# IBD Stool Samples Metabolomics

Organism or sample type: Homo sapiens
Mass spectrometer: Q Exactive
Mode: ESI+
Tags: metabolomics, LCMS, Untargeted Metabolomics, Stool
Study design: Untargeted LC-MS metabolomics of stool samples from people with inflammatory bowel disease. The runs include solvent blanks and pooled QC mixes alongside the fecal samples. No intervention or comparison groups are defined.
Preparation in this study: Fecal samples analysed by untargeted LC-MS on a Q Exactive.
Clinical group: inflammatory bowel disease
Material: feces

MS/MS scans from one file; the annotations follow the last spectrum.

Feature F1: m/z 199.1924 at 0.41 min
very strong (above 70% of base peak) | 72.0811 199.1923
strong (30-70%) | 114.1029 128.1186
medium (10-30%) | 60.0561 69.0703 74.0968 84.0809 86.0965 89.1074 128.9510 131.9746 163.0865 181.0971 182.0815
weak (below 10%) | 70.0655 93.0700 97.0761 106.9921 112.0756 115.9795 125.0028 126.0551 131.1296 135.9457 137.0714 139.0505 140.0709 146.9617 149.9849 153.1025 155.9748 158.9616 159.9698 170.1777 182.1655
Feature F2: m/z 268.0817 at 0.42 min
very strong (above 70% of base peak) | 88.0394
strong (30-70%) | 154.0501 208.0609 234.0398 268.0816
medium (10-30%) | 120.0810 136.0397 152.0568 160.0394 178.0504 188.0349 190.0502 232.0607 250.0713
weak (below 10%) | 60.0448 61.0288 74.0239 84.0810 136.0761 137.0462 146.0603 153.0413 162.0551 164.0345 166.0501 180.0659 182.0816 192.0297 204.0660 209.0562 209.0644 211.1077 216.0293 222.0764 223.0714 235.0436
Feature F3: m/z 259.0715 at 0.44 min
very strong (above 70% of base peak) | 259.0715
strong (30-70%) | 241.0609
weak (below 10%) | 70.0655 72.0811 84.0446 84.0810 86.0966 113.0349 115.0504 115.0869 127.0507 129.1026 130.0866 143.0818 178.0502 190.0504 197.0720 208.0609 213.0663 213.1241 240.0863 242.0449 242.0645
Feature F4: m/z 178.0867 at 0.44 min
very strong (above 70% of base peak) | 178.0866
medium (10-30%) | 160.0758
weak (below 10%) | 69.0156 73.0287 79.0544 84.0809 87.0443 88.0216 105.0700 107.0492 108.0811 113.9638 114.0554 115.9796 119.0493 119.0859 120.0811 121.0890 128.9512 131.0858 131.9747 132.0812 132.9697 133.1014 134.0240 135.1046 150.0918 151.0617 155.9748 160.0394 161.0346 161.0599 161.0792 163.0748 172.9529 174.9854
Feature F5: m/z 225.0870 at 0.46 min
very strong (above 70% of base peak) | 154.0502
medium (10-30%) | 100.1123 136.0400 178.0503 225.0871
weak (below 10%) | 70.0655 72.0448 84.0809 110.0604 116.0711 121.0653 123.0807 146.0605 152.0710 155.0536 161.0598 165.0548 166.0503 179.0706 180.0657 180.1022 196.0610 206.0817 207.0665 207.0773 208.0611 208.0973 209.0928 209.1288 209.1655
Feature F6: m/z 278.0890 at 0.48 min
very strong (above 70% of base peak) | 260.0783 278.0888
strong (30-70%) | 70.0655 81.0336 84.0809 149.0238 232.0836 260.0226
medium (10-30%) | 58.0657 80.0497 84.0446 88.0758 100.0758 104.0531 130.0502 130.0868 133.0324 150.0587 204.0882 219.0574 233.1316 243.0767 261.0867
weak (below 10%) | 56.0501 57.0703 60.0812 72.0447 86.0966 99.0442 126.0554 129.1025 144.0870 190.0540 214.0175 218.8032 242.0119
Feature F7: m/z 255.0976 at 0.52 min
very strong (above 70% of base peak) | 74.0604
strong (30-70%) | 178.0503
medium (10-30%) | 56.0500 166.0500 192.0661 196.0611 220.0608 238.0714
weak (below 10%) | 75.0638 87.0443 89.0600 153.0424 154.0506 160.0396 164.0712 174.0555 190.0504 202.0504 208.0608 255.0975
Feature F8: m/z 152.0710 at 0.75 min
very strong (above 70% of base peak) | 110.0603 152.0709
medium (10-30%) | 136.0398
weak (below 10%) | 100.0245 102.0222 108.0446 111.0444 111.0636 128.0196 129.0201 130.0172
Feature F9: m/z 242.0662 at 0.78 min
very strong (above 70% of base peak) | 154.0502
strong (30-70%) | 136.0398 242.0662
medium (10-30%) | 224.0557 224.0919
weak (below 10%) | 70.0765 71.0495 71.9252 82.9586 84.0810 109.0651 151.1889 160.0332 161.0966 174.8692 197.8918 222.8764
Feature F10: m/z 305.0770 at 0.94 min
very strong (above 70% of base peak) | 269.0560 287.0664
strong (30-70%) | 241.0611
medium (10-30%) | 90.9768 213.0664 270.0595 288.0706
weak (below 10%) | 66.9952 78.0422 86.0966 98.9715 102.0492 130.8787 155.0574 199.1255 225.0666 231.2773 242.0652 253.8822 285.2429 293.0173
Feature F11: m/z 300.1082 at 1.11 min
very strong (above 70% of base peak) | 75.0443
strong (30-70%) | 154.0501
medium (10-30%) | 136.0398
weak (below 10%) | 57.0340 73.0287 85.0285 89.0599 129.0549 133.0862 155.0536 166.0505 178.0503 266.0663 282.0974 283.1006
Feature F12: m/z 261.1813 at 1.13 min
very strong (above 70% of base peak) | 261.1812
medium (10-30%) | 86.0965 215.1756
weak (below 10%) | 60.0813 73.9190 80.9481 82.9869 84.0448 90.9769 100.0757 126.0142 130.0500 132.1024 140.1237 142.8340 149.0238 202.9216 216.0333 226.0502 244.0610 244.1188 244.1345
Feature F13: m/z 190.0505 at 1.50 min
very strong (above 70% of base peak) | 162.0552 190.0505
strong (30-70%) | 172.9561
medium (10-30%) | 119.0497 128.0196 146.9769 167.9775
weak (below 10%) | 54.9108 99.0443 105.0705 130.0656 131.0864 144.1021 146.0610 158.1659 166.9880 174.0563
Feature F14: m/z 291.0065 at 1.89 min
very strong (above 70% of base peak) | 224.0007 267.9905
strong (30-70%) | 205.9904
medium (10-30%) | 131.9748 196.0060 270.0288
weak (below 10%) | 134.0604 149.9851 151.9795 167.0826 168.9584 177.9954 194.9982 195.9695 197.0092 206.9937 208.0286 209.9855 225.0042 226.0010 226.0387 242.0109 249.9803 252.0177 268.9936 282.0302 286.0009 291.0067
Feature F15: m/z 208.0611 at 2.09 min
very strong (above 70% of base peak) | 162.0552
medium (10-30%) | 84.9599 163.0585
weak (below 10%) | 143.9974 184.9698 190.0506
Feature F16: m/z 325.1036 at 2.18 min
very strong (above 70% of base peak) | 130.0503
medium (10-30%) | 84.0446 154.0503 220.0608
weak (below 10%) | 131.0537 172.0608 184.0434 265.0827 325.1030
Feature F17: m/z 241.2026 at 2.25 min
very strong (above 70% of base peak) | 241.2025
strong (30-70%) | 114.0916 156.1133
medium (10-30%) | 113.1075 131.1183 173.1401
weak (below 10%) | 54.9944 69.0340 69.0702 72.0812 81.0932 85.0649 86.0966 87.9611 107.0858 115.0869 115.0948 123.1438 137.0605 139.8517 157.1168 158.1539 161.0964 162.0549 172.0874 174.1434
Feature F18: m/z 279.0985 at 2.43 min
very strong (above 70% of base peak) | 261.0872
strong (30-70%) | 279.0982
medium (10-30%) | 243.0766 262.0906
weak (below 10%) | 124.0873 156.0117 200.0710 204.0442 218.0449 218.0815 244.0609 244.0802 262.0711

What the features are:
F1 (199.1924): Ion C10H23N4+, likely [M+H]+ of C10H22N4; structure open. Likely class: Organonitrogen compounds. Estimated probability 0.98.
Structure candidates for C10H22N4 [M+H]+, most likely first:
1-(4-aminobutyl)-2-(3-methylbut-2-enyl)guanidine, CC(C)=CCNC(=N)NCCCCN: 0.31
other: 0.69
Fragment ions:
199.1923 = precursor
182.1655 = C10H20N3+ (loss of NH3)
131.1296 = C5H15N4+ (loss of C5H8)
128.1186 = C6H14N3+ (loss of C4H9N)
114.1029 = C5H12N3+ (loss of C5H11N)
97.0761 = C5H9N2+
93.0700 = C7H9+
89.1074 = C4H13N2+
86.0965 = C5H12N+
84.0809 = C5H10N+
74.0968 = C4H12N+
72.0811 = C4H10N+
70.0655 = C4H8N+
69.0703 = C5H9+
F2 (268.0817): Ion formula C12H14NO6+; adduct and structure open.
Fragment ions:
268.0816 = precursor
250.0713 = C12H12NO5+ (loss of H2O)
234.0398 = C11H8NO5+ (loss of CH6O)
232.0607 = C12H10NO4+ (loss of 2 H2O)
222.0764 = C11H12NO4+ (loss of CH2O2)
216.0293 = C11H6NO4+ (loss of CH8O2)
208.0609 = C10H10NO4+ (loss of C2H4O2)
192.0297 = C9H6NO4+ (loss of C3H8O2)
190.0502 = C10H8NO3+ (loss of C2H6O3)
188.0349 = C10H6NO3+ (loss of C2H8O3)
182.0816 = C9H12NO3+ (loss of C3H2O3)
178.0504 = C9H8NO3+ (loss of C3H6O3)
166.0501 = C8H8NO3+
164.0345 = C8H6NO3+
162.0551 = C9H8NO2+
160.0394 = C9H6NO2+
154.0501 = C7H8NO3+
146.0603 = C9H8NO+
136.0761 = C8H10NO+
136.0397 = C7H6NO2+
120.0810 = C8H10N+
88.0394 = C3H6NO2+
84.0810 = C5H10N+
61.0288 = C2H5O2+
F3 (259.0715): Ion C13H11N2O4+, likely [M+H]+ of C13H10N2O4; structure open.
Fragment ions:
259.0715 = precursor
242.0449 = C13H8NO4+ (loss of NH3)
241.0609 = C13H9N2O3+ (loss of H2O)
197.0720 = C12H9N2O+ (loss of CH2O3)
190.0504 = C10H8NO3+ (loss of C3H3NO)
127.0507 = C5H7N2O2+
113.0349 = C4H5N2O2+
F4 (178.0867): Ion formula C10H12NO2+; adduct and structure open.
Structure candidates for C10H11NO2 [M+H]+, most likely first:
5-Hydroxytryptophol, OCCc1c[nH]c2ccc(O)cc12: 0.11
5-[2H-Pyrrol-4-(3H)-ylidenemethyl]-2-furanmethanol, OCc1ccc(C=C2C=NCC2)o1: 0.05
other: 0.84
Fragment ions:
178.0866 = precursor
161.0599 = C10H9O2+ (loss of NH3)
160.0758 = C10H10NO+ (loss of H2O)
150.0918 = C9H12NO+ (loss of CO)
134.0240 = C7H4NO2+ (loss of C3H8)
132.0812 = C9H10N+ (loss of CH2O2)
121.0890 = C8H11N+•
120.0811 = C8H10N+ (loss of C2H2O2)
119.0859 = C9H11+ (loss of CHNO2)
119.0493 = C8H7O+ (loss of C2H5NO)
114.0554 = C5H8NO2+ (loss of C5H4)
108.0811 = C7H10N+ (loss of C3H2O2)
107.0492 = C7H7O+ (loss of C3H5NO)
105.0700 = C8H9+ (loss of C2H3NO2)
87.0443 = C4H7O2+ (loss of C6H5N)
79.0544 = C6H7+ (loss of C4H5NO2)
73.0287 = C3H5O2+
F5 (225.0870): Ion C10H13N2O4+, likely [M+H]+ of C10H12N2O4; structure open.
Structure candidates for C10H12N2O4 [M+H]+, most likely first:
3-(3-aminopropanoylamino)-4-hydroxybenzoic acid, NCCC(=O)Nc1cc(C(=O)O)ccc1O: 0.18
5-(3-aminopropanoylamino)-2-hydroxybenzoic acid, NCCC(=O)Nc1ccc(O)c(C(=O)O)c1: 0.11
NCCC(=O)c1cc(O)c(O)cc1NC=O (in silico): 0.03
other: 0.68
Fragment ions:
225.0871 = precursor
208.0611 = C10H10NO4+ (loss of NH3)
207.0773 = C10H11N2O3+ (loss of H2O)
180.0657 = C9H10NO3+ (loss of CH3NO)
178.0503 = C9H8NO3+ (loss of CH5NO)
166.0503 = C8H8NO3+ (loss of C2H5NO)
165.0548 = C9H9O3+ (loss of CH4N2O)
154.0502 = C7H8NO3+ (loss of C3H5NO)
136.0400 = C7H6NO2+ (loss of C3H7NO2)
84.0809 = C5H10N+
72.0448 = C3H6NO+
70.0655 = C4H8N+
F6 (278.0890): Tentative composition C11H12N5O4+.
Fragment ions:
278.0888 = precursor
261.0867 = C11H11N5O3+•
260.0783 = C11H10N5O3+ (loss of H2O)
232.0836 = C10H10N5O2+ (loss of CH2O2)
204.0882 = C9H10N5O+ (loss of C2H2O3)
149.0238 = C8H5O3+
130.0502 = C5H8NO3+
126.0554 = C6H8NO2+
99.0442 = C5H7O2+
84.0446 = C4H6NO+
81.0336 = C5H5O+
80.0497 = C5H6N+
72.0447 = C3H6NO+
70.0655 = C4H8N+
58.0657 = C3H8N+
56.0501 = C3H6N+
F7 (255.0976): Ion formula C11H15N2O5+; adduct and structure open.
Fragment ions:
255.0975 = precursor
238.0714 = C11H12NO5+ (loss of NH3)
220.0608 = C11H10NO4+ (loss of H2O + NH3)
208.0608 = C10H10NO4+ (loss of CH5NO)
202.0504 = C11H8NO3+ (loss of 2 H2O + NH3)
196.0611 = C9H10NO4+ (loss of C2H5NO)
192.0661 = C10H10NO3+ (loss of CH5NO2)
190.0504 = C10H8NO3+ (loss of CH7NO2)
178.0503 = C9H8NO3+ (loss of C2H7NO2)
174.0555 = C10H8NO2+ (loss of CH7NO3)
166.0500 = C8H8NO3+ (loss of C3H7NO2)
164.0712 = C9H10NO2+ (loss of C2H5NO3)
160.0396 = C9H6NO2+ (loss of C2H9NO3)
89.0600 = C4H9O2+
74.0604 = C3H8NO+
56.0500 = C3H6N+
F8 (152.0710): Ion C8H10NO2+, likely [M+H]+ of C8H9NO2; structure open.
Structure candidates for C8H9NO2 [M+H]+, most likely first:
Acetaminophen, CC(=O)Nc1ccc(O)cc1: 0.23
1-(5-amino-2-hydroxyphenyl)ethanone, CC(=O)c1cc(N)ccc1O: 0.04
other: 0.73
Fragment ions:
152.0709 = precursor
136.0398 = C7H6NO2+ (loss of CH4)
110.0603 = C6H8NO+ (loss of C2H2O)
108.0446 = C6H6NO+ (loss of C2H4O)
F9 (242.0662): Ion formula C10H12NO6+; adduct and structure open.
Fragment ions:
242.0662 = precursor
224.0557 = C10H10NO5+ (loss of H2O)
154.0502 = C7H8NO3+ (loss of C3H4O3)
136.0398 = C7H6NO2+
109.0651 = C7H9O+
71.0495 = C4H7O+
F10 (305.0770): Ion C14H13N2O6+, likely [M+H]+ of C14H12N2O6; structure open. Estimated probability 0.97.
Structure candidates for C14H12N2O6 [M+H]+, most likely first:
O=C(O)C1Cc2cc3c(cc2NC1=O)NC(=O)C(C(=O)O)C3: 0.10
other: 0.90
Fragment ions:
287.0664 = C14H11N2O5+ (loss of H2O)
269.0560 = C14H9N2O4+ (loss of 2 H2O)
241.0611 = C13H9N2O3+ (loss of CH2O2 + H2O)
225.0666 = C13H9N2O2+ (loss of CH4O4)
213.0664 = C12H9N2O2+ (loss of C2H4O4)
F11 (300.1082): Ion C13H18NO7+, likely [M+H]+ of C13H17NO7; structure open. Estimated probability 0.98.
Fragment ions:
282.0974 = C13H16NO6+ (loss of H2O)
266.0663 = C12H12NO6+ (loss of CH6O)
178.0503 = C9H8NO3+
166.0505 = C8H8NO3+
154.0501 = C7H8NO3+
136.0398 = C7H6NO2+
89.0599 = C4H9O2+
85.0285 = C4H5O2+
75.0443 = C3H7O2+
73.0287 = C3H5O2+
57.0340 = C3H5O+
F12 (261.1813): Ion formula C12H25N2O4+; adduct and structure open. Likely class: Carboxylic acids and derivatives. Estimated probability 0.95.
Fragment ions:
261.1812 = precursor
215.1756 = C11H23N2O2+ (loss of CH2O2)
132.1024 = C6H14NO2+
130.0500 = C5H8NO3+
100.0757 = C5H10NO+
86.0965 = C5H12N+
84.0448 = C4H6NO+
60.0813 = C3H10N+
F13 (190.0505): Ion C10H8NO3+, likely [M+H]+ of C10H7NO3; structure open. Estimated probability 0.95.
Structure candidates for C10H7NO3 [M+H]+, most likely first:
Kynurenic acid, O=C(O)c1cc(=O)c2ccccc2[nH]1: 0.23
6-hydroxyquinoline-3-carboxylic acid, O=C(O)c1cnc2ccc(O)cc2c1: 0.07
other: 0.70
Fragment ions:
190.0505 = precursor
162.0552 = C9H8NO2+ (loss of CO)
146.0610 = C9H8NO+ (loss of CO2)
119.0497 = C8H7O+ (loss of C2HNO2)
F14 (291.0065): No annotation.
F15 (208.0611): Ion C10H10NO4+, likely [M+H]+ of C10H9NO4; structure open. Estimated probability 0.90.
Fragment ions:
190.0506 = C10H8NO3+ (loss of H2O)
162.0552 = C9H8NO2+ (loss of CH2O2)
F16 (325.1036): Ion C14H17N2O7+, likely [M+H]+ of C14H16N2O7; structure open. Likely class: Carboxylic acids and derivatives. Estimated probability 0.99.
Structure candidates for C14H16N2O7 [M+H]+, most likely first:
CC(=O)NC(CCC(=O)Nc1ccc(O)c(C(=O)O)c1)C(=O)O (in silico): 0.15
CC(=O)NC(CCC(=O)Nc1cc(O)cc(C(=O)O)c1)C(=O)O (in silico): 0.03
other: 0.82
Fragment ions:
325.1030 = precursor
265.0827 = C12H13N2O5+ (loss of C2H4O2)
220.0608 = C11H10NO4+
172.0608 = C7H10NO4+
154.0503 = C7H8NO3+
130.0503 = C5H8NO3+
84.0446 = C4H6NO+
F17 (241.2026): Ion C12H25N4O+, likely [M+H]+ of C12H24N4O; structure open. Likely class: Carboxylic acids and derivatives.
Structure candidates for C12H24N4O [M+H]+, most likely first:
CC(=O)NCCCCNC(N)=NCC=C(C)C: 0.29
CC(=O)NCCCCN(CC=C(C)C)C(=N)N: 0.24
other: 0.47
Fragment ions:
241.2025 = precursor
173.1401 = C7H17N4O+ (loss of C5H8)
158.1539 = C9H20NO+ (loss of C3H5N3)
156.1133 = C7H14N3O+ (loss of C5H11N)
131.1183 = C6H15N2O+
115.0869 = C5H11N2O+
114.0916 = C6H12NO+
113.1075 = C6H13N2+
107.0858 = C8H11+
86.0966 = C5H12N+
85.0649 = C5H9O+
72.0812 = C4H10N+
69.0702 = C5H9+
F18 (279.0985): Ion formula C13H15N2O5+; adduct and structure open. Estimated probability 0.99.
Fragment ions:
279.0982 = precursor
262.0711 = C13H12NO5+ (loss of NH3)
261.0872 = C13H13N2O4+ (loss of H2O)
244.0609 = C13H10NO4+ (loss of H2O + NH3)
243.0766 = C13H11N2O3+ (loss of 2 H2O)
